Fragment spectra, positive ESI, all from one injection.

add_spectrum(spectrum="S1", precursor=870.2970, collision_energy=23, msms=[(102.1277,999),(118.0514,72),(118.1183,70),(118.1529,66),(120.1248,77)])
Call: No confident match or formula. It comes off at 3.4 min.

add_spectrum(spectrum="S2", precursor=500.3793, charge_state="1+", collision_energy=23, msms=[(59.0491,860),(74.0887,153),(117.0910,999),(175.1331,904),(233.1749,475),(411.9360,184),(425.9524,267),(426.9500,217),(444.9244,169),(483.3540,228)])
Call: [M+NH4]+ of C24H50O9: PPG (8), CC(O)COC(C)COC(C)COC(C)COC(C)COC(C)COC(C)COC(C)CO. Likely class: Organooxygen compounds. It comes off at 1.8 min.
Annotated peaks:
  483.3540 C24H51O9+
  233.1749 C12H25O4+
  175.1331 C9H19O3+
  117.0910 C6H13O2+
  59.0491 C3H7O+
Chance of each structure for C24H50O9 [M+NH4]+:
  PPG (8), CC(O)COC(C)COC(C)COC(C)COC(C)COC(C)COC(C)COC(C)CO (0.91)
  none of these (0.09)

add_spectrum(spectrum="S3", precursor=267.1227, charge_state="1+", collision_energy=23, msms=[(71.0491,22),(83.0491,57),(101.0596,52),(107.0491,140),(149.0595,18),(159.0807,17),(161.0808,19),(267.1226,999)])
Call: Ion formula C14H19O5+; adduct and structure open. It comes off at 2.9 min.
Annotated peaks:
  267.1226 precursor
  161.0808 C7H13O4+
  159.0807 C11H11O+
  149.0595 C9H9O2+
  107.0491 C7H7O+
  101.0596 C5H9O2+
  83.0491 C5H7O+
  71.0491 C4H7O+

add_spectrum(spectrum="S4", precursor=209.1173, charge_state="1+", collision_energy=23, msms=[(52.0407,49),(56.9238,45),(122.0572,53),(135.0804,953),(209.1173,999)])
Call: Ion formula C12H17O3+; adduct and structure open. It comes off at 0.6 min.
Annotated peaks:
  209.1173 precursor
  135.0804 C9H11O+

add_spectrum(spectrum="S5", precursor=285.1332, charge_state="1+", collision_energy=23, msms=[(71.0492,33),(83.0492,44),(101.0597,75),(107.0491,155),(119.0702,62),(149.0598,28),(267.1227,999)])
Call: Ion C14H21O6+, likely [M+H]+ of C14H20O6; structure open. Likely class: Fatty Acyls. It comes off at 2.2 min.
Annotated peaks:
  267.1227 C14H19O5+
  119.0702 C5H11O3+
  107.0491 C7H7O+
  101.0597 C5H9O2+
  83.0492 C5H7O+
Chance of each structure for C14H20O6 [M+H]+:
  O=C(CCc1ccc(O)cc1)OCC(CO)(CO)CO (in silico) (0.21)
  none of these (0.79)

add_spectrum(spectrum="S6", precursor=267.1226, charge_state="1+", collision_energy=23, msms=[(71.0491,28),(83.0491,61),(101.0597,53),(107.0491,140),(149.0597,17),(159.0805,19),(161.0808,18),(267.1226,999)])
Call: Ion formula C14H19O5+; adduct and structure open. It comes off at 2.5 min.
Annotated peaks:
  267.1226 precursor
  161.0808 C7H13O4+
  159.0805 C11H11O+
  149.0597 C9H9O2+
  107.0491 C7H7O+
  101.0597 C5H9O2+
  83.0491 C5H7O+
  71.0491 C4H7O+

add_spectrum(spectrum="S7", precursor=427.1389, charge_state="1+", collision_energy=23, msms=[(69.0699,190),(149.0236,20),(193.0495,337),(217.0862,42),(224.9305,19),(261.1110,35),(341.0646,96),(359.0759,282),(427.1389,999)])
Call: Ion formula probably C23H23O8+. It comes off at 2.7 min.
Annotated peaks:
  427.1389 precursor
  359.0759 C18H15O8+
  341.0646 C18H13O7+
  217.0862 C13H13O3+
  193.0495 C10H9O4+
  149.0236 C8H5O3+
  69.0699 C5H9+

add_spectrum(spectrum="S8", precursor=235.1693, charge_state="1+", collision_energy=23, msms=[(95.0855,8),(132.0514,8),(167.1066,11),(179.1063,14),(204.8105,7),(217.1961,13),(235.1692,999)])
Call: Ion formula C15H23O2+; adduct and structure open. It comes off at 3.1 min.
Annotated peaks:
  235.1692 precursor
  179.1063 C11H15O2+
  167.1066 C10H15O2+
  95.0855 C7H11+

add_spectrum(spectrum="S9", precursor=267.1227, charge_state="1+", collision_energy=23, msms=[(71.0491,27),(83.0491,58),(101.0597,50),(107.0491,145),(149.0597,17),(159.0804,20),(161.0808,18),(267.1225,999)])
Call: Ion formula C14H19O5+; adduct and structure open. It comes off at 2.0 min.
Annotated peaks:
  267.1225 precursor
  161.0808 C7H13O4+
  159.0804 C11H11O+
  149.0597 C9H9O2+
  107.0491 C7H7O+
  101.0597 C5H9O2+
  83.0491 C5H7O+
  71.0491 C4H7O+

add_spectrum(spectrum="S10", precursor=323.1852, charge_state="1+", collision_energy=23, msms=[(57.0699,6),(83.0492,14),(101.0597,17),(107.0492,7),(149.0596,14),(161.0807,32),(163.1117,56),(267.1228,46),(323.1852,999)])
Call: Ion formula probably C18H27O5+. It comes off at 2.5 min.
Annotated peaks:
  323.1852 precursor
  267.1228 C14H19O5+
  163.1117 C11H15O+
  161.0807 C7H13O4+
  149.0596 C9H9O2+
  107.0492 C7H7O+
  101.0597 C5H9O2+
  83.0492 C5H7O+
  57.0699 C4H9+

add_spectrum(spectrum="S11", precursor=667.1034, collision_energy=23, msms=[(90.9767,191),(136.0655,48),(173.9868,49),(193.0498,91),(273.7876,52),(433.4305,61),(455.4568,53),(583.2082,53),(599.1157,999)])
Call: Not annotated. It comes off at 2.3 min.

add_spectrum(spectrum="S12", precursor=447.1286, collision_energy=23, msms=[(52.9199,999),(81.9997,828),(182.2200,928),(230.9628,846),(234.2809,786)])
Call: No annotation. It comes off at 1.7 min.

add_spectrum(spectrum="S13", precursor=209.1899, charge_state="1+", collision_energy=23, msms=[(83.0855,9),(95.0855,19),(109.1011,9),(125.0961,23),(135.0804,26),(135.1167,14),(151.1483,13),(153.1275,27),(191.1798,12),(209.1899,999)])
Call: Ion formula C14H25O+; adduct and structure open. It comes off at 2.1 min.
Annotated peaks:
  209.1899 precursor
  191.1798 C14H23+
  153.1275 C10H17O+
  151.1483 C11H19+
  135.1167 C10H15+
  125.0961 C8H13O+
  109.1011 C8H13+
  95.0855 C7H11+
  83.0855 C6H11+
Chance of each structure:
  2,4,7,9-Tetramethyl-5-decyne-4,7-diol, CC(C)CC(C)(O)C#CC(C)(O)CC(C)C as [M+H-H2O]+ (0.30)
  1,3a,7,7,7a-pentamethyl-3,4,5,6-tetrahydro-1H-inden-2-one, CC1C(=O)CC2(C)CCCC(C)(C)C12C as [M+H]+ (0.06)
  2-hexyl-4,4-dimethylcyclohex-2-en-1-one, CCCCCCC1=CC(C)(C)CCC1=O as [M+H]+ (0.03)
  3-hexyl-5,5-dimethylcyclohex-2-en-1-one, CCCCCCC1=CC(=O)CC(C)(C)C1 as [M+H]+ (0.03)
  none of these (0.58)

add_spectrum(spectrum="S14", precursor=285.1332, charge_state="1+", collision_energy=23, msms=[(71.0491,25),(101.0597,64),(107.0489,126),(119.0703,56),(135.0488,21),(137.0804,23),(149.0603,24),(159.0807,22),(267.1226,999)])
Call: Ion C14H21O6+, likely [M+H]+ of C14H20O6; structure open. Likely class: Fatty Acyls. It comes off at 2.6 min.
Annotated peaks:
  267.1226 C14H19O5+
  119.0703 C5H11O3+
  107.0489 C7H7O+
  101.0597 C5H9O2+
Chance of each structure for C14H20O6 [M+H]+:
  O=C(CCc1ccc(O)cc1)OCC(CO)(CO)CO (in silico) (0.21)
  none of these (0.79)

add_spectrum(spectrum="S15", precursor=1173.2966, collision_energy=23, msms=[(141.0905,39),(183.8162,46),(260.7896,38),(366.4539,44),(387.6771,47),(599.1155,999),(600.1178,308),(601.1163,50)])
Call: Unassigned. It comes off at 2.4 min.

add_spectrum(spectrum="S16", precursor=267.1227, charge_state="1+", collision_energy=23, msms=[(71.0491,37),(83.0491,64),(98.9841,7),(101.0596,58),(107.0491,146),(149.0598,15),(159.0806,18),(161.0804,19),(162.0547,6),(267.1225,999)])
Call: Ion formula C14H19O5+; adduct and structure open. It comes off at 3.0 min.
Annotated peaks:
  267.1225 precursor
  161.0804 C7H13O4+
  159.0806 C11H11O+
  149.0598 C9H9O2+
  107.0491 C7H7O+
  101.0596 C5H9O2+
  83.0491 C5H7O+
  71.0491 C4H7O+

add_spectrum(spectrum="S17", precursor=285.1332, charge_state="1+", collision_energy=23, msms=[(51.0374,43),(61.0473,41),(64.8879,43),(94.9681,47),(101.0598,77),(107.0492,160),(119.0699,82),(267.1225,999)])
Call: Ion C14H21O6+, likely [M+H]+ of C14H20O6; structure open. Likely class: Fatty Acyls. It comes off at 2.8 min.
Annotated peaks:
  267.1225 C14H19O5+
  119.0699 C5H11O3+
  107.0492 C7H7O+
  101.0598 C5H9O2+
Chance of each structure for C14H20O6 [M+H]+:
  O=C(CCc1ccc(O)cc1)OCC(CO)(CO)CO (in silico) (0.21)
  none of these (0.79)

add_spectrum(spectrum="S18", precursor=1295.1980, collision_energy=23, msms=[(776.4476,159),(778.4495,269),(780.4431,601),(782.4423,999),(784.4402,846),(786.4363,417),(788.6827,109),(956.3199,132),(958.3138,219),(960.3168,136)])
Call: Unknown. It comes off at 1.5 min.

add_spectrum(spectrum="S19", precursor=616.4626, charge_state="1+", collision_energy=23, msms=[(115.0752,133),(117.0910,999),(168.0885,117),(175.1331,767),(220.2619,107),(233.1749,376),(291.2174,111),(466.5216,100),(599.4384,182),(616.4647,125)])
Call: [M+NH4]+ of C30H62O11: PPG (10), CC(O)COC(C)COC(C)COC(C)COC(C)COC(C)COC(C)COC(C)COC(C)COC(C)CO, or an isomer much like it. Likely class: Organooxygen compounds. It comes off at 2.6 min.
Annotated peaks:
  616.4647 precursor
  291.2174 C15H31O5+
  233.1749 C12H25O4+
  175.1331 C9H19O3+
  117.0910 C6H13O2+
  115.0752 C6H11O2+
Chance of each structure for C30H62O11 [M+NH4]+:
  PPG (10), CC(O)COC(C)COC(C)COC(C)COC(C)COC(C)COC(C)COC(C)COC(C)COC(C)CO (0.46)
  CC(O)COC(C)COC(C)COC(C)COC(C)COCC(C)OCC(C)OCC(C)OCC(C)OCC(C)O (0.10)
  none of these (0.44)

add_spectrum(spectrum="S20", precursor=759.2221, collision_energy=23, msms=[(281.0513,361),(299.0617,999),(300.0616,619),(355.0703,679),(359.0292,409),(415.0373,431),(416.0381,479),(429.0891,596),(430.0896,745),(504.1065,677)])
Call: No annotation. It comes off at 1.8 min.

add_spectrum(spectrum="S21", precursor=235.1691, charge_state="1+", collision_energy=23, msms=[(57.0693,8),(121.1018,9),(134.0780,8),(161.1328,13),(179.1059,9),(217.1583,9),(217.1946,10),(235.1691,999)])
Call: Ion C15H23O2+, likely [M+H]+ of C15H22O2; structure open. It comes off at 2.2 min.
Annotated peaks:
  235.1691 precursor
  217.1583 C15H21O+
  179.1059 C11H15O2+
  161.1328 C12H17+
  121.1018 C9H13+
  57.0693 C4H9+

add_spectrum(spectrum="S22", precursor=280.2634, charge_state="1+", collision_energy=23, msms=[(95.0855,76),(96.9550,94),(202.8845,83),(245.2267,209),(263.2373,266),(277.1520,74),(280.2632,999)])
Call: Ion formula C18H34NO+; adduct and structure open. Likely class: Fatty Acyls. It comes off at 3.3 min.
Annotated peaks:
  280.2632 precursor
  263.2373 C18H31O+
  245.2267 C18H29+
  95.0855 C7H11+

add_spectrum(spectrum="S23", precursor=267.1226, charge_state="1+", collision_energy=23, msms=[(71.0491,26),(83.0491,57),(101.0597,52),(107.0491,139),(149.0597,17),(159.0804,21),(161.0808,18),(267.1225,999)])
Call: Ion formula C14H19O5+; adduct and structure open. It comes off at 2.3 min.
Annotated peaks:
  267.1225 precursor
  161.0808 C7H13O4+
  159.0804 C11H11O+
  149.0597 C9H9O2+
  107.0491 C7H7O+
  101.0597 C5H9O2+
  83.0491 C5H7O+
  71.0491 C4H7O+

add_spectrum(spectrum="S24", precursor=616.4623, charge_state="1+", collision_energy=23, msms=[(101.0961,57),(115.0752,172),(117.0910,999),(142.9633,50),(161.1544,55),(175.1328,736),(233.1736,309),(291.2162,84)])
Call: [M+NH4]+ of C30H62O11: PPG (10), CC(O)COC(C)COC(C)COC(C)COC(C)COC(C)COC(C)COC(C)COC(C)COC(C)CO, or an isomer much like it. Likely class: Organooxygen compounds. It comes off at 2.4 min.
Annotated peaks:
  291.2162 C15H31O5+
  175.1328 C9H19O3+
  161.1544 C9H21O2+
  117.0910 C6H13O2+
  115.0752 C6H11O2+
  101.0961 C6H13O+
Chance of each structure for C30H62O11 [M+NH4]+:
  PPG (10), CC(O)COC(C)COC(C)COC(C)COC(C)COC(C)COC(C)COC(C)COC(C)COC(C)CO (0.47)
  CC(O)COC(C)COC(C)COC(C)COC(C)COCC(C)OCC(C)OCC(C)OCC(C)OCC(C)O (0.10)
  none of these (0.43)

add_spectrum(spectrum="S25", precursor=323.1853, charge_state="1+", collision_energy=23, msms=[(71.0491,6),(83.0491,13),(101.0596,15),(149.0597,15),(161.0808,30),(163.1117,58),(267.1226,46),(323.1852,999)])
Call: Ion formula probably C18H27O5+. It comes off at 2.4 min.
Annotated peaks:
  323.1852 precursor
  267.1226 C14H19O5+
  163.1117 C11H15O+
  161.0808 C7H13O4+
  149.0597 C9H9O2+
  101.0596 C5H9O2+
  83.0491 C5H7O+
  71.0491 C4H7O+
Chance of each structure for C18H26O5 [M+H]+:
  CC(C)(C)c1cc(CCC(=O)OCC2(CO)COC2)ccc1O (in silico) (0.14)
  none of these (0.86)

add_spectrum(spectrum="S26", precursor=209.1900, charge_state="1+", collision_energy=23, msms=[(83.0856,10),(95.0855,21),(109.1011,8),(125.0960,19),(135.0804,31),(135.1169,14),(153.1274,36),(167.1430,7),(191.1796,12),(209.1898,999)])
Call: Ion formula C14H25O+; adduct and structure open. It comes off at 2.8 min.
Annotated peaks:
  209.1898 precursor
  191.1796 C14H23+
  167.1430 C11H19O+
  153.1274 C10H17O+
  135.1169 C10H15+
  125.0960 C8H13O+
  109.1011 C8H13+
  95.0855 C7H11+
  83.0856 C6H11+
Chance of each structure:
  2,4,7,9-Tetramethyl-5-decyne-4,7-diol, CC(C)CC(C)(O)C#CC(C)(O)CC(C)C as [M+H-H2O]+ (0.30)
  1,3a,7,7,7a-pentamethyl-3,4,5,6-tetrahydro-1H-inden-2-one, CC1C(=O)CC2(C)CCCC(C)(C)C12C as [M+H]+ (0.06)
  2-hexyl-4,4-dimethylcyclohex-2-en-1-one, CCCCCCC1=CC(C)(C)CCC1=O as [M+H]+ (0.03)
  3-hexyl-5,5-dimethylcyclohex-2-en-1-one, CCCCCCC1=CC(=O)CC(C)(C)C1 as [M+H]+ (0.03)
  none of these (0.58)

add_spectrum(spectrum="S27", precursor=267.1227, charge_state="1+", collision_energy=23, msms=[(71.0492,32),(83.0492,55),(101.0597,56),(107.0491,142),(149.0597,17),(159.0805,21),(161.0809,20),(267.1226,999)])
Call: Ion formula C14H19O5+; adduct and structure open. It comes off at 2.7 min.
Annotated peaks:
  267.1226 precursor
  161.0809 C7H13O4+
  159.0805 C11H11O+
  149.0597 C9H9O2+
  107.0491 C7H7O+
  101.0597 C5H9O2+
  83.0492 C5H7O+
  71.0492 C4H7O+

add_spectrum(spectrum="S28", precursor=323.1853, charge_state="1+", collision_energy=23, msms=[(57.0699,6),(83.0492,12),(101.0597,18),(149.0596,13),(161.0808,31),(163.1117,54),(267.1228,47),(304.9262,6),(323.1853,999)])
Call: Ion formula probably C18H27O5+. It comes off at 2.2 min.
Annotated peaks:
  323.1853 precursor
  267.1228 C14H19O5+
  163.1117 C11H15O+
  161.0808 C7H13O4+
  149.0596 C9H9O2+
  101.0597 C5H9O2+
  83.0492 C5H7O+
  57.0699 C4H9+

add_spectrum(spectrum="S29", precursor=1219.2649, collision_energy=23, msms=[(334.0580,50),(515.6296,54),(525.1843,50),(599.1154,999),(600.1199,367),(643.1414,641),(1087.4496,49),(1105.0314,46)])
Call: Not annotated. It comes off at 2.8 min.

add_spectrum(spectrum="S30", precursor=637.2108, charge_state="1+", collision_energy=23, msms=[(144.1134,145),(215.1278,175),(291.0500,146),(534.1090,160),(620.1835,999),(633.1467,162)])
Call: The ion is best explained as C23H37ClF3N4O11+. It comes off at 2.9 min.
Annotated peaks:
  620.1835 C23H34ClF3N3O11+
  534.1090 C18H24ClF3N3O10+
  215.1278 C11H19O4+
  144.1134 C6H14N3O+

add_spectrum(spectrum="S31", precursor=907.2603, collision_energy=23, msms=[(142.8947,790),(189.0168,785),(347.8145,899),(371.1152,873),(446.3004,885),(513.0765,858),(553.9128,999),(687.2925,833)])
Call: Unassigned. It comes off at 1.2 min.

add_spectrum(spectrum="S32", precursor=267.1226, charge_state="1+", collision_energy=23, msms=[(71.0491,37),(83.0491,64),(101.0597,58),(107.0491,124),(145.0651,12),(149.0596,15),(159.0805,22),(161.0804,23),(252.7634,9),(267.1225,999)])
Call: Ion formula C14H19O5+; adduct and structure open. It comes off at 3.2 min.
Annotated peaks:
  267.1225 precursor
  161.0804 C7H13O4+
  159.0805 C11H11O+
  149.0596 C9H9O2+
  145.0651 C10H9O+
  107.0491 C7H7O+
  101.0597 C5H9O2+
  83.0491 C5H7O+
  71.0491 C4H7O+

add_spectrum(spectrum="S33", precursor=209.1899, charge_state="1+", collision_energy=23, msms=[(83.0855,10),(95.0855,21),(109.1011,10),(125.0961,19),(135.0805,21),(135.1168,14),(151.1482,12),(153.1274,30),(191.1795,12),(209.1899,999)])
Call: Ion formula C14H25O+; adduct and structure open. It comes off at 2.6 min.
Annotated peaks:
  209.1899 precursor
  191.1795 C14H23+
  153.1274 C10H17O+
  151.1482 C11H19+
  135.1168 C10H15+
  125.0961 C8H13O+
  109.1011 C8H13+
  95.0855 C7H11+
  83.0855 C6H11+
Chance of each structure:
  2,4,7,9-Tetramethyl-5-decyne-4,7-diol, CC(C)CC(C)(O)C#CC(C)(O)CC(C)C as [M+H-H2O]+ (0.30)
  1,3a,7,7,7a-pentamethyl-3,4,5,6-tetrahydro-1H-inden-2-one, CC1C(=O)CC2(C)CCCC(C)(C)C12C as [M+H]+ (0.06)
  2-hexyl-4,4-dimethylcyclohex-2-en-1-one, CCCCCCC1=CC(C)(C)CCC1=O as [M+H]+ (0.03)
  3-hexyl-5,5-dimethylcyclohex-2-en-1-one, CCCCCCC1=CC(=O)CC(C)(C)C1 as [M+H]+ (0.03)
  none of these (0.58)

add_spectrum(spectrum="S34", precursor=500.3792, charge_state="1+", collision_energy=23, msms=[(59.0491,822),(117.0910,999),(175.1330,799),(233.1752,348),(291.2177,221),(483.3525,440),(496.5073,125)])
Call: [M+NH4]+ of C24H50O9: PPG (8), CC(O)COC(C)COC(C)COC(C)COC(C)COC(C)COC(C)COC(C)CO. Likely class: Organooxygen compounds. It comes off at 2.2 min.
Annotated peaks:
  483.3525 C24H51O9+
  233.1752 C12H25O4+
  175.1330 C9H19O3+
  117.0910 C6H13O2+
  59.0491 C3H7O+
Chance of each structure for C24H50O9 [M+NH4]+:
  PPG (8), CC(O)COC(C)COC(C)COC(C)COC(C)COC(C)COC(C)COC(C)CO (0.93)
  none of these (0.07)

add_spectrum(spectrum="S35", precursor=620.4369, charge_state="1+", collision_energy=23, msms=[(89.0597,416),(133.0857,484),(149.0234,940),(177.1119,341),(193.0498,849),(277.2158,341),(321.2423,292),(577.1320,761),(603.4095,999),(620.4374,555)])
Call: Ion C32H62NO10+, likely [M+NH4]+ of C32H58O10; structure open. Likely class: Benzene and substituted derivatives. It comes off at 3.3 min.
Annotated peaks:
  620.4374 precursor
  603.4095 C32H59O10+
  321.2423 C20H33O3+
  277.2158 C18H29O2+
  193.0498 C10H9O4+
  177.1119 C8H17O4+
  149.0234 C8H5O3+
  133.0857 C6H13O3+
  89.0597 C4H9O2+
Chance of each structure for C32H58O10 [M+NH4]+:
  Igepal CA, CC(C)(C)CC(C)(C)c1ccc(OCCOCCOCCOCCOCCOCCOCCOCCOCCO)cc1 (0.49)
  CCCCCCCCc1ccc(OCCOCCOCCOCCOCCOCCOCCOCCOCCO)cc1 (0.13)
  none of these (0.38)

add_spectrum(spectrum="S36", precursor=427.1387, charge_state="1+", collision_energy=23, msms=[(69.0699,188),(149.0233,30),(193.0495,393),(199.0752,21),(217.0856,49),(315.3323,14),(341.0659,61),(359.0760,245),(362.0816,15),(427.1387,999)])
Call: Ion formula probably C23H23O8+. It comes off at 2.5 min.
Annotated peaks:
  427.1387 precursor
  359.0760 C18H15O8+
  341.0659 C18H13O7+
  217.0856 C13H13O3+
  199.0752 C13H11O2+
  193.0495 C10H9O4+
  149.0233 C8H5O3+
  69.0699 C5H9+

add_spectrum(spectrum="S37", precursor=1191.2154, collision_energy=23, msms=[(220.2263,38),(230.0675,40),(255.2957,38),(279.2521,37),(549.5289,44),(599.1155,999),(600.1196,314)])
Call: Not annotated. It comes off at 2.7 min.

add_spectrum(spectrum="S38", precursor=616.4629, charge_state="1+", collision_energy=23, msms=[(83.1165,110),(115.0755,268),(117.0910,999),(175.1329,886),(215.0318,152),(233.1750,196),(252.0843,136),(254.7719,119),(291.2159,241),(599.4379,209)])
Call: [M+NH4]+ of C30H62O11: PPG (10), CC(O)COC(C)COC(C)COC(C)COC(C)COC(C)COC(C)COC(C)COC(C)COC(C)CO, or an isomer much like it. Likely class: Organooxygen compounds. It comes off at 2.1 min.
Annotated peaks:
  599.4379 C30H63O11+
  291.2159 C15H31O5+
  233.1750 C12H25O4+
  175.1329 C9H19O3+
  117.0910 C6H13O2+
  115.0755 C6H11O2+
Chance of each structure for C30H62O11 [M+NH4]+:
  PPG (10), CC(O)COC(C)COC(C)COC(C)COC(C)COC(C)COC(C)COC(C)COC(C)COC(C)CO (0.46)
  CC(O)COC(C)COC(C)COC(C)COC(C)COCC(C)OCC(C)OCC(C)OCC(C)OCC(C)O (0.10)
  none of these (0.44)

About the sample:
Sample origin: Homo sapiens
Instrument: Thermo Orbitrap Exploris 240
Preparation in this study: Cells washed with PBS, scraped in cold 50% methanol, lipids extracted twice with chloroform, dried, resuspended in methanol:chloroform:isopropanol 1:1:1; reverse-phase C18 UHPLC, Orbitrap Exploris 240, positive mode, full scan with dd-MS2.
Run details: strain: HFF-hTERT fibroblasts; material: cultured fibroblast cells; treatment: HCMV infection (TB40/E-GFP); time: 24 hours post infection; chromatography: Reversed phase; Phenomenex Kinetex C18 (100 x 2.1mm,2.6um)
Study: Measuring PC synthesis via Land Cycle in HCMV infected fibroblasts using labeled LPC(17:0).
